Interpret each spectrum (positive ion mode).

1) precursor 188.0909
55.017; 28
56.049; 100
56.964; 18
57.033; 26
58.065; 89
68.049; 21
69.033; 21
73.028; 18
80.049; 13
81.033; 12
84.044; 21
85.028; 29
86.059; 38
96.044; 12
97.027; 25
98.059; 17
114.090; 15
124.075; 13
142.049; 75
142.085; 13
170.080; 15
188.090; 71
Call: The ion is C8H14NO4+. RT 67 s.
Peaks:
- 188.090 C8H14NO4+ (precursor)
- 170.080 C8H12NO3+ (H2O lost)
- 142.085 C7H12NO2+ (CH2O2 lost)
- 142.049 C6H8NO3+ (C2H6O lost)
- 124.075 C7H10NO+ (CH2O2 + H2O lost)
- 114.090 C6H12NO+ (C2H2O3 lost)
- 98.059 C5H8NO+ (C3H6O3 lost)
- 97.027 C5H5O2+ (C3H9NO2 lost)
- 96.044 C5H6NO+ (C3H8O3 lost)
- 86.059 C4H8NO+ (C4H6O3 lost)
- 85.028 C4H5O2+ (C4H9NO2 lost)
- 84.044 C4H6NO+ (C4H8O3 lost)
- 81.033 C5H5O+ (C3H9NO3 lost)
- 80.049 C5H6N+ (C3H8O4 lost)
- 73.028 C3H5O2+ (C5H9NO2 lost)
- 69.033 C4H5O+ (C4H9NO3 lost)
- 68.049 C4H6N+ (C4H8O4 lost)
- 58.065 C3H8N+ (C5H6O4 lost)
- 57.033 C3H5O+ (C5H9NO3 lost)
- 56.049 C3H6N+ (C5H8O4 lost)
- 55.017 C3H3O+ (C5H11NO3 lost)

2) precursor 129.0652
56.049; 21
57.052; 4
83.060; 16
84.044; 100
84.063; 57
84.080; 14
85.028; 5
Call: The ion is C5H9N2O2+. RT 67 s.
Peaks:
- 85.028 C4H5O2+ (CH4N2 lost)
- 84.044 C4H6NO+ (CH3NO lost)
- 83.060 C4H7N2+ (CH2O2 lost)
- 56.049 C3H6N+ (C2H3NO2 lost)
Structure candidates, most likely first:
- Glutamine, NC(=O)CCC(N)C(=O)O as [M+H-H2O]+ 0.30
- 2-Amino-4-cyanobutanoic acid, N#CCCC(N)C(=O)O as [M+H]+ 0.05
- none of these 0.65

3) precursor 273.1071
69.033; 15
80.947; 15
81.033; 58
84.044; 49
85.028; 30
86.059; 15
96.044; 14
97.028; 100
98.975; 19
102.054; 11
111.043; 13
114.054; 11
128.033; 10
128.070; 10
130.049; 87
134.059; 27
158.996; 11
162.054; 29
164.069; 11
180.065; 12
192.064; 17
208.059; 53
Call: The ion is C11H17N2O6+. Class: Carboxylic acids and derivatives. RT 67 s.
Peaks:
- 208.059 C10H10NO4+ (CH7NO2 lost)
- 192.064 C10H10NO3+ (CH7NO3 lost)
- 180.065 C9H10NO3+ (C2H7NO3 lost)
- 164.069 C9H10NO2+ (C2H7NO4 lost)
- 162.054 C9H8NO2+ (C2H9NO4 lost)
- 134.059 C8H8NO+ (C3H9NO5 lost)
- 130.049 C5H8NO3+ (C6H9NO3 lost)
- 128.070 C6H10NO2+ (C5H7NO4 lost)
- 128.033 C5H6NO3+ (C6H11NO3 lost)
- 114.054 C5H8NO2+ (C6H9NO4 lost)
- 111.043 C6H7O2+ (C5H10N2O4 lost)
- 102.054 C4H8NO2+ (C7H9NO4 lost)
- 97.028 C5H5O2+ (C6H12N2O4 lost)
- 96.044 C5H6NO+ (C6H11NO5 lost)
- 86.059 C4H8NO+ (C7H9NO5 lost)
- 85.028 C4H5O2+ (C7H12N2O4 lost)
- 84.044 C4H6NO+ (C7H11NO5 lost)
- 81.033 C5H5O+ (C6H12N2O5 lost)
- 69.033 C4H5O+

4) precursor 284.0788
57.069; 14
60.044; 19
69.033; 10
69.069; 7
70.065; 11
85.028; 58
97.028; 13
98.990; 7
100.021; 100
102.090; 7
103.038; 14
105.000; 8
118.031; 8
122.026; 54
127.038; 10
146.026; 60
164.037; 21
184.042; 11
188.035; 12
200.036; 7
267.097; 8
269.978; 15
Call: Ion C9H18NO7S+, likely [M+H]+ of C9H17NO7S; structure open. RT 69 s.
Peaks:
- 200.036 C8H10NO3S+ (CH8O4 lost)
- 188.035 C7H10NO3S+ (C2H8O4 lost)
- 184.042 C8H10NO2S+ (CH8O5 lost)
- 164.037 C5H10NO3S+ (C4H8O4 lost)
- 146.026 C5H8NO2S+ (C4H10O5 lost)
- 127.038 C6H7O3+ (C3H11NO4S lost)
- 122.026 C3H8NO2S+ (C6H10O5 lost)
- 118.031 C4H8NOS+ (C5H10O6 lost)
- 105.000 C3H5O2S+ (C6H13NO5 lost)
- 103.038 C4H7O3+ (C5H11NO4S lost)
- 102.090 C5H12NO+ (C4H6O6S lost)
- 100.021 C4H6NS+ (C5H12O7 lost)
- 98.990 C4H3OS+ (C5H15NO6 lost)
- 97.028 C5H5O2+ (C4H13NO5S lost)
- 85.028 C4H5O2+ (C5H13NO5S lost)
- 70.065 C4H8N+
- 69.069 C5H9+
- 69.033 C4H5O+
- 60.044 C2H6NO+
- 57.069 C4H9+
Structure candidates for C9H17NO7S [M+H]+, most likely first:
- O=C(O)C1CSC(C(O)C(O)C(O)C(O)CO)N1 0.16
- O=C(O)C(CS)NC1OC(CO)C(O)C(O)C1O 0.04
- O=CC(NC(CS)C(=O)O)C(O)C(O)C(O)CO 0.04
- none of these 0.76

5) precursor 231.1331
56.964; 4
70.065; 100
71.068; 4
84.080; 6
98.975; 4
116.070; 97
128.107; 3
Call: The ion is C10H19N2O4+. Class: Carboxylic acids and derivatives. RT 71 s.
Peaks:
- 116.070 C5H10NO2+ (C5H9NO2 lost)
- 84.080 C5H10N+ (C5H9NO4 lost)
- 70.065 C4H8N+ (C6H11NO4 lost)

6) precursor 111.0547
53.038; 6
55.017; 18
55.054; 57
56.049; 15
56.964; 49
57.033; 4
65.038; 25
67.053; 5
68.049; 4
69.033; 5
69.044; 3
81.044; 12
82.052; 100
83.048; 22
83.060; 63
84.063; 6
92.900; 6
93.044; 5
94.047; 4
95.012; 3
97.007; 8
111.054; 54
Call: The ion is C5H7N2O+. May be an in-source fragment. RT 72 s.
Peaks:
- 111.054 C5H7N2O+ (precursor)
- 93.044 C5H5N2+ (H2O lost)
- 83.060 C4H7N2+ (CO lost)
- 81.044 C4H5N2+ (CH2O lost)
- 69.033 C4H5O+ (CH2N2 lost)
- 56.049 C3H6N+ (C2HNO lost)
- 55.054 C4H7+ (CN2O lost)
- 55.017 C3H3O+ (C2H4N2 lost)
- 53.038 C4H5+ (CH2N2O lost)

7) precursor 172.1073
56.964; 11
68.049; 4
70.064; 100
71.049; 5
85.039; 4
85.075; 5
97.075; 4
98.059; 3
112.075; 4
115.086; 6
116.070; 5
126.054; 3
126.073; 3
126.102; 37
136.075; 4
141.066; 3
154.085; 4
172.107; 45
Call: The ion is C7H14N3O2+. RT 72 s.
Peaks:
- 172.107 C7H14N3O2+ (precursor)
- 126.102 C6H12N3+ (CH2O2 lost)
- 116.070 C5H10NO2+ (C2H4N2 lost)
- 115.086 C5H11N2O+ (C2H3NO lost)
- 97.075 C5H9N2+ (C2H5NO2 lost)
- 85.075 C4H9N2+ (C3H5NO2 lost)
- 71.049 C4H7O+ (C3H7N3O lost)
- 70.064 C4H8N+ (C3H6N2O2 lost)

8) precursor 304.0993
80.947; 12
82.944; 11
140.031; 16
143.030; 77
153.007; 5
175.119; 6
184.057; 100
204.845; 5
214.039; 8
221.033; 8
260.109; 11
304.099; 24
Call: Ion C10H19NNaO8+, likely [M+Na]+ of C10H19NO8; structure open. RT 72 s.
Peaks:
- 304.099 C10H19NNaO8+ (precursor)
- 260.109 C9H19NNaO6+ (CO2 lost)
- 184.057 C6H11NNaO4+ (C4H8O4 lost)
- 143.030 C4H8NaO4+ (C6H11NO4 lost)
- 140.031 C4H7NNaO3+ (C6H12O5 lost)
Structure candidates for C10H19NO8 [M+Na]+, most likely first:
- CC(O)C(NC(C=O)C(O)C(O)C(O)CO)C(=O)O (in silico) 0.21
- none of these 0.79

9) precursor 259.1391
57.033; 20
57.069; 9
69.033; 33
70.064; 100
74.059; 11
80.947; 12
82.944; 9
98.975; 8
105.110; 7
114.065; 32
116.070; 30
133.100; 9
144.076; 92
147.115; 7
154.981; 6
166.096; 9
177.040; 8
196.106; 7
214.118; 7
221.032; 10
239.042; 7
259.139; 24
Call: Ion C10H19N4O4+; neutral C10H18N4O4, RDBE 4; structure open. RT 73 s.
Peaks:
- 259.139 C10H19N4O4+ (precursor)
- 196.106 C9H14N3O2+ (CH5NO2 lost)
- 166.096 C8H12N3O+ (C2H7NO3 lost)
- 144.076 C5H10N3O2+ (C5H9NO2 lost)
- 116.070 C5H10NO2+ (C5H9N3O2 lost)
- 114.065 C4H8N3O+ (C6H11NO3 lost)
- 74.059 C3H8NO+ (C7H11N3O3 lost)
- 70.064 C4H8N+ (C6H11N3O4 lost)
- 69.033 C4H5O+ (C6H14N4O3 lost)
- 57.069 C4H9+
- 57.033 C3H5O+

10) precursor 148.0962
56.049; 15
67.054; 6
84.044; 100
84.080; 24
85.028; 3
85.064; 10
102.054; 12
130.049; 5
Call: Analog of 3-hydroxypropionyl lysine (NCCCCC(NC(=O)CCO)C(=O)O); mass difference -71.0371, -C3H5NO. Formula C6H13NO3, [M+H]+. The link is tentative. RT 74 s.
Peaks:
- 102.054 C4H8NO2+ (C2H6O lost)
- 85.064 C5H9O+ (CH5NO2 lost)
- 84.080 C5H10N+ (CH2O2 + H2O lost)
- 84.044 C4H6NO+ (C2H8O2 lost)
- 56.049 C3H6N+ (C3H8O3 lost)

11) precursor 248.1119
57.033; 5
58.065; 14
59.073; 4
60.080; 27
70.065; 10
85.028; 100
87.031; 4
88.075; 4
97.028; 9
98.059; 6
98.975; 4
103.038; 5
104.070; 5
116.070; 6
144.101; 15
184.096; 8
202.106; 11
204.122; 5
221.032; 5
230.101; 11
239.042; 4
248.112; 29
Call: Level 3: CAR 3:1;O2 | C10H17NO6 | [M+H]+. RT 75 s.
Peaks:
- 248.112 C10H18NO6+ (precursor)
- 230.101 C10H16NO5+ (H2O lost)
- 204.122 C9H18NO4+ (CO2 lost)
- 202.106 C9H16NO4+ (CH2O2 lost)
- 184.096 C9H14NO3+ (CH2O2 + H2O lost)
- 144.101 C7H14NO2+ (C3H4O4 lost)
- 116.070 C5H10NO2+ (C5H8O4 lost)
- 104.070 C4H10NO2+ (C6H8O4 lost)
- 103.038 C4H7O3+ (C6H11NO3 lost)
- 98.059 C5H8NO+ (C5H10O5 lost)
- 97.028 C5H5O2+ (C5H13NO4 lost)
- 85.028 C4H5O2+ (C6H13NO4 lost)
- 70.065 C4H8N+ (C6H10O6 lost)
- 60.080 C3H10N+ (C7H8O6 lost)
- 58.065 C3H8N+ (C7H10O6 lost)
- 57.033 C3H5O+ (C7H13NO5 lost)

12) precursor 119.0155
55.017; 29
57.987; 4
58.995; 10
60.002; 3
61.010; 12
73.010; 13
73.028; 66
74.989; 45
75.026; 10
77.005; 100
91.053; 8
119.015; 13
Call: The ion is C4H7O2S+. Another ion of the same compound would help confirm this. RT 76 s.
Peaks:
- 119.015 C4H7O2S+ (precursor)
- 77.005 C2H5OS+ (C2H2O lost)
- 75.026 C3H7S+ (CO2 lost)
- 74.989 C2H3OS+ (C2H4O lost)
- 73.028 C3H5O2+ (CH2S lost)
- 73.010 C3H5S+ (CH2O2 lost)
- 61.010 C2H5S+ (C2H2O2 lost)
- 58.995 C2H3S+ (C2H4O2 lost)
- 55.017 C3H3O+ (CH4OS lost)

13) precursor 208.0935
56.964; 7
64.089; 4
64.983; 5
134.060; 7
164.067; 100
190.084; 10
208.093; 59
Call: The ion is C9H15NNaO3+. RT 82 s.
Peaks:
- 208.093 C9H15NNaO3+ (precursor)
- 164.067 C7H11NNaO2+ (C2H4O lost)
- 134.060 C8H8NO+ (CH7NaO2 lost)

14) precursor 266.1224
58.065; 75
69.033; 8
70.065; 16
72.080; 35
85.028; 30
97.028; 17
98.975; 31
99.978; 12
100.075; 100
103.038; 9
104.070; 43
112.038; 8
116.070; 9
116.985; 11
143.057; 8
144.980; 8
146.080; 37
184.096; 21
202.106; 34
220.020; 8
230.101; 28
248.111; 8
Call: Ion C10H20NO7+, likely [M+H]+ of C10H19NO7; structure open. RT 84 s.
Peaks:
- 248.111 C10H18NO6+ (H2O lost)
- 230.101 C10H16NO5+ (2 H2O lost)
- 202.106 C9H16NO4+ (CH2O2 + H2O lost)
- 184.096 C9H14NO3+ (CH6O4 lost)
- 146.080 C6H12NO3+ (C4H8O4 lost)
- 116.070 C5H10NO2+ (C5H10O5 lost)
- 112.038 C5H6NO2+ (C5H14O5 lost)
- 104.070 C4H10NO2+ (C6H10O5 lost)
- 103.038 C4H7O3+ (C6H13NO4 lost)
- 100.075 C5H10NO+ (C5H10O6 lost)
- 97.028 C5H5O2+ (C5H15NO5 lost)
- 85.028 C4H5O2+ (C6H15NO5 lost)
- 72.080 C4H10N+ (C6H10O7 lost)
- 70.065 C4H8N+ (C6H12O7 lost)
- 69.033 C4H5O+ (C6H15NO6 lost)
- 58.065 C3H8N+
Structure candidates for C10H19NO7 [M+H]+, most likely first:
- CCC(NC(C=O)C(O)C(O)C(O)CO)C(=O)O 0.13
- none of these 0.87

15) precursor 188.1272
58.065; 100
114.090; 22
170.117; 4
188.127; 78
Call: The ion is C9H18NO3+. RT 88 s.
Peaks:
- 188.127 C9H18NO3+ (precursor)
- 114.090 C6H12NO+ (C3H6O2 lost)
- 58.065 C3H8N+ (C6H10O3 lost)

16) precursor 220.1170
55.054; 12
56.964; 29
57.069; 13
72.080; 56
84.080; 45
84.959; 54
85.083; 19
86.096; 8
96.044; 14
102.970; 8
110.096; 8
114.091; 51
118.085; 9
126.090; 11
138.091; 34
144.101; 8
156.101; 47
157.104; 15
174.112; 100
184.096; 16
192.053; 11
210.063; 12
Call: Ion C9H18NO5+, likely [M+H]+ of C9H17NO5; structure open. Class: Carboxylic acids and derivatives. RT 110 s.
Peaks:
- 184.096 C9H14NO3+ (2 H2O lost)
- 174.112 C8H16NO3+ (CH2O2 lost)
- 156.101 C8H14NO2+ (CH2O2 + H2O lost)
- 144.101 C7H14NO2+ (C2H4O3 lost)
- 138.091 C8H12NO+ (CH6O4 lost)
- 126.090 C7H12NO+ (C2H6O4 lost)
- 118.085 C5H12NO2+ (C4H6O3 lost)
- 114.091 C6H12NO+ (C3H6O4 lost)
- 110.096 C7H12N+ (C2H6O5 lost)
- 96.044 C5H6NO+ (C4H12O4 lost)
- 86.096 C5H12N+ (C4H6O5 lost)
- 84.080 C5H10N+ (C4H8O5 lost)
- 72.080 C4H10N+ (C5H8O5 lost)
- 57.069 C4H9+ (C5H9NO5 lost)
- 55.054 C4H7+ (C5H11NO5 lost)

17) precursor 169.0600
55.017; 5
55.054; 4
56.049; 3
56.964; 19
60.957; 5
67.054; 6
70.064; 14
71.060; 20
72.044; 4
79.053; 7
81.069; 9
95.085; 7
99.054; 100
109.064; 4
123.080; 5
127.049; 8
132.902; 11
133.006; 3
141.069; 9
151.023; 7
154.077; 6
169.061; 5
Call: The ion is C7H9N2O3+. Another ion of the same compound would help confirm this. RT 112 s.
Peaks:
- 169.061 C7H9N2O3+ (precursor)
- 127.049 C5H7N2O2+ (C2H2O lost)
- 99.054 C4H7N2O+ (C3H2O2 lost)
- 81.069 C6H9+ (CN2O3 lost)
- 79.053 C6H7+ (CH2N2O3 lost)
- 72.044 C3H6NO+ (C4H3NO2 lost)
- 71.060 C3H7N2+ (C4H2O3 lost)
- 70.064 C4H8N+ (C3HNO3 lost)
- 67.054 C5H7+ (C2H2N2O3 lost)
- 55.054 C4H7+ (C3H2N2O3 lost)
- 55.017 C3H3O+ (C4H6N2O2 lost)

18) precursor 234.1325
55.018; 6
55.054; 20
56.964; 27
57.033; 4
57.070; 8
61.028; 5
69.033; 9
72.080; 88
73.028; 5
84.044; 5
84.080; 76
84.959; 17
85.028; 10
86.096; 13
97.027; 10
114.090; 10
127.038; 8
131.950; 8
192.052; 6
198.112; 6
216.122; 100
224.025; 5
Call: The ion is C10H20NO5+. RT 119 s.
Peaks:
- 216.122 C10H18NO4+ (H2O lost)
- 127.038 C6H7O3+ (C4H13NO2 lost)
- 114.090 C6H12NO+ (C4H8O4 lost)
- 97.027 C5H5O2+ (C5H15NO3 lost)
- 86.096 C5H12N+ (C5H8O5 lost)
- 85.028 C4H5O2+ (C6H15NO3 lost)
- 84.080 C5H10N+ (C5H10O5 lost)
- 84.044 C4H6NO+ (C6H14O4 lost)
- 73.028 C3H5O2+ (C7H15NO3 lost)
- 72.080 C4H10N+ (C6H10O5 lost)
- 69.033 C4H5O+ (C6H15NO4 lost)
- 61.028 C2H5O2+ (C8H15NO3 lost)
- 57.070 C4H9+ (C6H11NO5 lost)
- 57.033 C3H5O+ (C7H15NO4 lost)
- 55.054 C4H7+ (C6H13NO5 lost)
- 55.018 C3H3O+ (C7H17NO4 lost)

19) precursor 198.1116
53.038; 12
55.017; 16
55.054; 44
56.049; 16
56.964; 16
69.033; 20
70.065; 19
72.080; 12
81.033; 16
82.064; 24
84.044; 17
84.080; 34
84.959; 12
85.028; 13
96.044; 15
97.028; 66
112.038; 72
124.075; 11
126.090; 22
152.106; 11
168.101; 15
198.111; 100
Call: The ion is C10H16NO3+. RT 119 s.
Peaks:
- 198.111 C10H16NO3+ (precursor)
- 168.101 C9H14NO2+ (CH2O lost)
- 152.106 C9H14NO+ (CH2O2 lost)
- 126.090 C7H12NO+ (C3H4O2 lost)
- 124.075 C7H10NO+ (C3H6O2 lost)
- 112.038 C5H6NO2+ (C5H10O lost)
- 97.028 C5H5O2+ (C5H11NO lost)
- 96.044 C5H6NO+ (C5H10O2 lost)
- 85.028 C4H5O2+ (C6H11NO lost)
- 84.080 C5H10N+ (C5H6O3 lost)
- 84.044 C4H6NO+ (C6H10O2 lost)
- 82.064 C5H8N+ (C5H8O3 lost)
- 81.033 C5H5O+ (C5H11NO2 lost)
- 72.080 C4H10N+ (C6H6O3 lost)
- 70.065 C4H8N+ (C6H8O3 lost)
- 69.033 C4H5O+ (C6H11NO2 lost)
- 56.049 C3H6N+ (C7H10O3 lost)
- 55.054 C4H7+ (C6H9NO3 lost)
- 55.017 C3H3O+ (C7H13NO2 lost)
- 53.038 C4H5+ (C6H11NO3 lost)

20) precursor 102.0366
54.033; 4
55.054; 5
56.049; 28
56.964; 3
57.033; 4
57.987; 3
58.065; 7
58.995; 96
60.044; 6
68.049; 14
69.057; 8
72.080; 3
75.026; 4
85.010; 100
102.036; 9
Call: The ion is C4H8NS+. May be an in-source fragment. RT 121 s.
Peaks:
- 102.036 C4H8NS+ (precursor)
- 85.010 C4H5S+ (NH3 lost)
- 68.049 C4H6N+ (H2S lost)
- 58.995 C2H3S+ (C2H5N lost)
- 58.065 C3H8N+ (CS lost)
- 56.049 C3H6N+ (CH2S lost)
- 55.054 C4H7+ (HNS lost)
- 54.033 C3H4N+ (CH4S lost)

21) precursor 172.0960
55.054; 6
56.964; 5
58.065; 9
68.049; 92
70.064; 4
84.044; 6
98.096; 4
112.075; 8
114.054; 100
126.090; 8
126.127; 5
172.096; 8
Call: The ion is C8H14NO3+. RT 122 s.
Peaks:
- 172.096 C8H14NO3+ (precursor)
- 126.090 C7H12NO+ (CH2O2 lost)
- 114.054 C5H8NO2+ (C3H6O lost)
- 112.075 C6H10NO+ (C2H4O2 lost)
- 84.044 C4H6NO+ (C4H8O2 lost)
- 70.064 C4H8N+ (C4H6O3 lost)
- 68.049 C4H6N+ (C4H8O3 lost)
- 58.065 C3H8N+ (C5H6O3 lost)
- 55.054 C4H7+ (C4H7NO3 lost)

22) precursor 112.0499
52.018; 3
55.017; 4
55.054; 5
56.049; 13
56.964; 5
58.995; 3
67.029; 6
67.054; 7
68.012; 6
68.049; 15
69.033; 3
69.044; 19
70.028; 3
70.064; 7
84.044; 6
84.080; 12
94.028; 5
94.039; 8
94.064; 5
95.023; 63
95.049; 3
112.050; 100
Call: The ion is C4H6N3O+. Class: Diazines. May be an in-source fragment. RT 125 s.
Peaks:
- 112.050 C4H6N3O+ (precursor)
- 95.023 C4H3N2O+ (NH3 lost)
- 94.039 C4H4N3+ (H2O lost)
- 70.028 C3H4NO+ (CH2N2 lost)
- 69.044 C3H5N2+ (HNCO lost)
- 68.012 C3H2NO+ (CH4N2 lost)
- 67.029 C3H3N2+ (CH3NO lost)
- 56.049 C3H6N+ (CN2O lost)
- 55.017 C3H3O+ (CH3N3 lost)
- 52.018 C3H2N+ (CH4N2O lost)

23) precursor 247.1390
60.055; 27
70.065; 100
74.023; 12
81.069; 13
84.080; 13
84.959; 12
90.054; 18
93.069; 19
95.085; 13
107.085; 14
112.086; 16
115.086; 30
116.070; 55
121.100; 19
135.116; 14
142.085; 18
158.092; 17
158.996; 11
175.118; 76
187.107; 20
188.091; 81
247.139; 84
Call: Ion C9H19N4O4+, likely [M+H]+ of C9H18N4O4; structure open. Class: Carboxylic acids and derivatives. RT 130 s.
Peaks:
- 247.139 C9H19N4O4+ (precursor)
- 188.091 C8H14NO4+ (CH5N3 lost)
- 187.107 C8H15N2O3+ (CH4N2O lost)
- 175.118 C6H15N4O2+ (C3H4O2 lost)
- 158.092 C6H12N3O2+ (C3H7NO2 lost)
- 142.085 C7H12NO2+ (C2H7N3O2 lost)
- 116.070 C5H10NO2+ (C4H9N3O2 lost)
- 115.086 C5H11N2O+ (C4H8N2O3 lost)
- 112.086 C5H10N3+ (C4H9NO4 lost)
- 95.085 C7H11+ (C2H8N4O4 lost)
- 93.069 C7H9+ (C2H10N4O4 lost)
- 90.054 C3H8NO2+ (C6H11N3O2 lost)
- 84.080 C5H10N+ (C4H9N3O4 lost)
- 81.069 C6H9+ (C3H10N4O4 lost)
- 74.023 C2H4NO2+ (C7H15N3O2 lost)
- 70.065 C4H8N+ (C5H11N3O4 lost)
Structure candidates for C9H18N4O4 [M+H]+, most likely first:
- CC(O)C(=O)NC(CCCNC(=N)N)C(=O)O (in silico) 0.17
- none of these 0.83

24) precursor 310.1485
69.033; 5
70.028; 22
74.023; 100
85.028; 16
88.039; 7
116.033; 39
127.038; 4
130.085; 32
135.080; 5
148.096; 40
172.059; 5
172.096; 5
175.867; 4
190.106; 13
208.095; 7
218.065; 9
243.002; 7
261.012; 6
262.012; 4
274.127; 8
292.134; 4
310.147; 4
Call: Ion C12H24NO8+, likely [M+H]+ of C12H23NO8; structure open. RT 140 s.
Peaks:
- 310.147 C12H24NO8+ (precursor)
- 274.127 C12H20NO6+ (2 H2O lost)
- 208.095 C11H14NO3+ (CH10O5 lost)
- 190.106 C8H16NO4+ (C4H8O4 lost)
- 172.096 C8H14NO3+ (C4H10O5 lost)
- 148.096 C6H14NO3+ (C6H10O5 lost)
- 135.080 C9H11O+ (C3H13NO7 lost)
- 130.085 C6H12NO2+ (C6H12O6 lost)
- 127.038 C6H7O3+ (C6H17NO5 lost)
- 116.033 C4H6NO3+ (C8H18O5 lost)
- 88.039 C3H6NO2+
- 85.028 C4H5O2+
- 74.023 C2H4NO2+
- 70.028 C3H4NO+
- 69.033 C4H5O+

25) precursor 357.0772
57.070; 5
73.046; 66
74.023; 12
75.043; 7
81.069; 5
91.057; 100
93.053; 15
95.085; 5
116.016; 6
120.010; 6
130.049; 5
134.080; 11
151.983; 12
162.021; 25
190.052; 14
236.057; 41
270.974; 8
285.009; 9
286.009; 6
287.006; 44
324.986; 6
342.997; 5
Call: Ion C11H21N2O7S2+, likely [M+H]+ of C11H20N2O7S2; structure open. Class: Carboxylic acids and derivatives. RT 164 s.
Peaks:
- 236.057 C8H14NO5S+ (C3H7NO2S lost)
- 190.052 C7H12NO3S+ (C4H9NO4S lost)
- 162.021 C5H8NO3S+ (C6H13NO4S lost)
- 151.983 C3H6NO2S2+
- 134.080 C5H12NO3+
- 130.049 C5H8NO3+
- 120.010 C3H6NO2S+
- 116.016 C4H6NOS+
- 95.085 C7H11+
- 93.053 C3H9O3+
- 91.057 C4H11S+
- 81.069 C6H9+
- 75.043 C3H7O2+
- 74.023 C2H4NO2+
- 57.070 C4H9+

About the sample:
Species: Homo sapiens
Mass spectrometer: Orbitrap Fusion Lumos
Study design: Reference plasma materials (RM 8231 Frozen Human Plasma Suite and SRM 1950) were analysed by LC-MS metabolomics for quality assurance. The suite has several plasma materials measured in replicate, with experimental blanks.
Sample metadata: extract: cold ethanol protein precipitation; method: C18 HSS T3, positive mode; material: plasma (NIST RM 8231 suite); group: suite 1 material B
Dataset: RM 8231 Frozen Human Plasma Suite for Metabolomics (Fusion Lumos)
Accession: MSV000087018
